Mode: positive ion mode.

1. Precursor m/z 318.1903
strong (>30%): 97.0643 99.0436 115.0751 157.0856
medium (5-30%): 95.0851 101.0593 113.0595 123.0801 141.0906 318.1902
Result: C15H28NO6+; most likely C15H24O6 as [M+NH4]+. No structure assigned. RT 125 s.
Assigned peaks: 318.1902: C15H28NO6+ (precursor); 157.0856: C8H13O3+; 141.0906: C8H13O2+; 123.0801: C8H11O+; 115.0751: C6H11O2+; 113.0595: C6H9O2+; 101.0593: C5H9O2+; 99.0436: C5H7O2+; 97.0643: C6H9O+; 95.0851: C7H11+

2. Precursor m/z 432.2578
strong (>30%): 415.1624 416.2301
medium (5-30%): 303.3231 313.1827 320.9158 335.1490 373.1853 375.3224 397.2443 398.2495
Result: No annotation. RT 23 s.

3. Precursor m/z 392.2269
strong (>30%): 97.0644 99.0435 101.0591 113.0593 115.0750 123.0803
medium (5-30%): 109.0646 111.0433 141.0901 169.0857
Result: Tentative composition C18H34NO8+. RT 69 s.
Assigned peaks: 169.0857: C9H13O3+; 141.0901: C8H13O2+; 123.0803: C8H11O+; 115.0750: C6H11O2+; 113.0593: C6H9O2+; 111.0433: C6H7O2+; 109.0646: C7H9O+; 101.0591: C5H9O2+; 99.0435: C5H7O2+; 97.0644: C6H9O+

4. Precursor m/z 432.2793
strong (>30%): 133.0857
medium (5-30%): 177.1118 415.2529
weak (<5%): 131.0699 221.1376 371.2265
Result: C18H38O10, seen as [M+NH4]+; assigned to Nonaethylene glycol, OCCOCCOCCOCCOCCOCCOCCOCCOCCO. Class: Organooxygen compounds. RT 154 s.
Assigned peaks: 415.2529: C18H39O10+ (NH3 lost); 177.1118: C8H17O4+ (piece *CCOCCOCCOCCO); 133.0857: C6H13O3+ (piece *CCOCCOCCO)
Ranked candidates for C18H38O10 [M+NH4]+: Nonaethylene glycol, OCCOCCOCCOCCOCCOCCOCCOCCOCCO (92%); something else (8%)

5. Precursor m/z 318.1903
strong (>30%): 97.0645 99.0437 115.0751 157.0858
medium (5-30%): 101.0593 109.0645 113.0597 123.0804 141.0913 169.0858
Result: C15H28NO6+; most likely C15H24O6 as [M+NH4]+. No structure assigned. RT 88 s.
Assigned peaks: 169.0858: C9H13O3+; 157.0858: C8H13O3+; 141.0913: C8H13O2+; 123.0804: C8H11O+; 115.0751: C6H11O2+; 113.0597: C6H9O2+; 109.0645: C7H9O+; 101.0593: C5H9O2+; 99.0437: C5H7O2+; 97.0645: C6H9O+

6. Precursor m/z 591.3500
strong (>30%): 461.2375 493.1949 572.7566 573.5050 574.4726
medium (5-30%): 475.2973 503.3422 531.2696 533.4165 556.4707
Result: Unassigned. RT 116 s.

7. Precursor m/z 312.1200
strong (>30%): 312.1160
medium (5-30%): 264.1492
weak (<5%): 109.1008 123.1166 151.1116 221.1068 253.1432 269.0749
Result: Unknown. RT 179 s.

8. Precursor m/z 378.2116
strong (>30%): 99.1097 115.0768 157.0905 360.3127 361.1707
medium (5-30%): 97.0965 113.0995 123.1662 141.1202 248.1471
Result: Unknown. RT 145 s.

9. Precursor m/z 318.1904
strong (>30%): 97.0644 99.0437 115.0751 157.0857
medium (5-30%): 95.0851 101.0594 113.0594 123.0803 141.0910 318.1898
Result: C15H28NO6+; most likely C15H24O6 as [M+NH4]+. No structure assigned. RT 28 s.
Assigned peaks: 318.1898: C15H28NO6+ (precursor); 157.0857: C8H13O3+; 141.0910: C8H13O2+; 123.0803: C8H11O+; 115.0751: C6H11O2+; 113.0594: C6H9O2+; 101.0594: C5H9O2+; 99.0437: C5H7O2+; 97.0644: C6H9O+; 95.0851: C7H11+

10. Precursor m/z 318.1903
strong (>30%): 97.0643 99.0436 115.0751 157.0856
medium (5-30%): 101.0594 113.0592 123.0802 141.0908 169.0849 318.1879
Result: The ion is C15H28NO6+. RT 40 s.
Assigned peaks: 318.1879: C15H28NO6+ (precursor); 169.0849: C9H13O3+; 157.0856: C8H13O3+; 141.0908: C8H13O2+; 123.0802: C8H11O+; 115.0751: C6H11O2+; 113.0592: C6H9O2+; 101.0594: C5H9O2+; 99.0436: C5H7O2+; 97.0643: C6H9O+

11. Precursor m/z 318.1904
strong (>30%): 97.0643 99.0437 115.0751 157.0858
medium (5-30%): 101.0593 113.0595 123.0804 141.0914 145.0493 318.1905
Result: C15H28NO6+; most likely C15H24O6 as [M+NH4]+. No structure assigned. RT 76 s.
Assigned peaks: 318.1905: C15H28NO6+ (precursor); 157.0858: C8H13O3+; 145.0493: C6H9O4+; 141.0914: C8H13O2+; 123.0804: C8H11O+; 115.0751: C6H11O2+; 113.0595: C6H9O2+; 101.0593: C5H9O2+; 99.0437: C5H7O2+; 97.0643: C6H9O+

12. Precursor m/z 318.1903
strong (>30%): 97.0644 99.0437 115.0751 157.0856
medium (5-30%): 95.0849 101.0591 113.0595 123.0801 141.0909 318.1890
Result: The ion is C15H28NO6+. RT 100 s.
Assigned peaks: 318.1890: C15H28NO6+ (precursor); 157.0856: C8H13O3+; 141.0909: C8H13O2+; 123.0801: C8H11O+; 115.0751: C6H11O2+; 113.0595: C6H9O2+; 101.0591: C5H9O2+; 99.0437: C5H7O2+; 97.0644: C6H9O+; 95.0849: C7H11+

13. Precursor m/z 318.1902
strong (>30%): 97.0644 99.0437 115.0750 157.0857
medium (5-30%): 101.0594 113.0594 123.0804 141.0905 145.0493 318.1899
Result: The ion is C15H28NO6+. RT 113 s.
Assigned peaks: 318.1899: C15H28NO6+ (precursor); 157.0857: C8H13O3+; 145.0493: C6H9O4+; 141.0905: C8H13O2+; 123.0804: C8H11O+; 115.0750: C6H11O2+; 113.0594: C6H9O2+; 101.0594: C5H9O2+; 99.0437: C5H7O2+; 97.0644: C6H9O+

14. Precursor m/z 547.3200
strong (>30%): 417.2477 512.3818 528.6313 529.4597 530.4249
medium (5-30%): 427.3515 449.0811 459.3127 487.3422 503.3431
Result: Unassigned. RT 48 s.

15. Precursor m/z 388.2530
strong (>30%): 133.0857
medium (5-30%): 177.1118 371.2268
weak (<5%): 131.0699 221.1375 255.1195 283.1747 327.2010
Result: C16H34O9, seen as [M+NH4]+; assigned to Octaethylene glycol, OCCOCCOCCOCCOCCOCCOCCOCCO. Class: Organooxygen compounds. RT 159 s.
Assigned peaks: 371.2268: C16H35O9+ (NH3 lost); 327.2010: C14H31O8+ (piece *OCCOCCOCCOCCOCCOCCOCCO); 177.1118: C8H17O4+ (piece *CCOCCOCCOCCO); 133.0857: C6H13O3+ (piece *CCOCCOCCO)
Ranked candidates for C16H34O9 [M+NH4]+: Octaethylene glycol, OCCOCCOCCOCCOCCOCCOCCOCCO (92%); something else (8%)

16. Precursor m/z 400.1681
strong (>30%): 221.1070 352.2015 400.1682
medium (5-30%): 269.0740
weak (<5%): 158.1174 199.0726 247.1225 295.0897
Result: C21H25N3O3S, seen as [M+H]+. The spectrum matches Quetiapine Sulfoxide, [O-][S+]1c2ccccc2N=C(N2CCN(CCOCCO)CC2)c2ccccc21 (MSI level 2). (Organoheterocyclic compounds > Benzothiazepines). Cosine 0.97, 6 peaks. RT 179 s.
Assigned peaks: 400.1682: C21H26N3O3S+ (precursor); 352.2015: C21H26N3O2+ (OS lost); 295.0897: C17H15N2OS+; 269.0740: C15H13N2OS+; 247.1225: C17H15N2+; 221.1070: C15H13N2+; 158.1174: C8H16NO2+

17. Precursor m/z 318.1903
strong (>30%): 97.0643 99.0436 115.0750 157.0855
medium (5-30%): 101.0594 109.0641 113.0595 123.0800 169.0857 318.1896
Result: The ion is C15H28NO6+. RT 16 s.
Assigned peaks: 318.1896: C15H28NO6+ (precursor); 169.0857: C9H13O3+; 157.0855: C8H13O3+; 123.0800: C8H11O+; 115.0750: C6H11O2+; 113.0595: C6H9O2+; 109.0641: C7H9O+; 101.0594: C5H9O2+; 99.0436: C5H7O2+; 97.0643: C6H9O+

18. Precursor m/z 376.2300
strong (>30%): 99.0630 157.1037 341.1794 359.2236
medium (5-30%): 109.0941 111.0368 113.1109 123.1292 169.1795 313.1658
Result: Not annotated. RT 68 s.

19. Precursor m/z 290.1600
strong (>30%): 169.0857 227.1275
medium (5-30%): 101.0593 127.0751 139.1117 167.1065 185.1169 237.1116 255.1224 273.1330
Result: C13H24NO6+; most likely C13H20O6 as [M+NH4]+. No structure assigned. RT 117 s.
Assigned peaks: 273.1330: C13H21O6+ (NH3 lost); 255.1224: C13H19O5+ (H2O + NH3 lost); 237.1116: C13H17O4+ (2 H2O + NH3 lost); 227.1275: C12H19O4+ (CH5NO2 lost); 185.1169: C10H17O3+; 169.0857: C9H13O3+; 167.1065: C10H15O2+; 139.1117: C9H15O+; 127.0751: C7H11O2+; 101.0593: C5H9O2+
Ranked candidates for C13H20O6 [M+NH4]+: 6,8-dioxotridecanedioic acid, O=C(O)CCCCC(=O)CC(=O)CCCCC(=O)O (5%); CCC1CC(=O)OC(C)CC(=O)OC(C)CC(=O)O1 (3%); CC(C)(CC(=O)CC(=O)CC(C)(C)C(=O)O)C(=O)O (in silico) (3%); something else (89%)

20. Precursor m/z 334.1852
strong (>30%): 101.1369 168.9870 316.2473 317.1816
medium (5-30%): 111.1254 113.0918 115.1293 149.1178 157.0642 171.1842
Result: Unknown. RT 63 s.

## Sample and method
Acquired on: LTQ Velos ETD
Study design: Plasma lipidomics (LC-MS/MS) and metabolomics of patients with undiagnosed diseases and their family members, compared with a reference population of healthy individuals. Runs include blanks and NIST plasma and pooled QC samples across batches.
Run type: pooled QC
Method: LC-MS/MS lipidomics, positive mode
Project: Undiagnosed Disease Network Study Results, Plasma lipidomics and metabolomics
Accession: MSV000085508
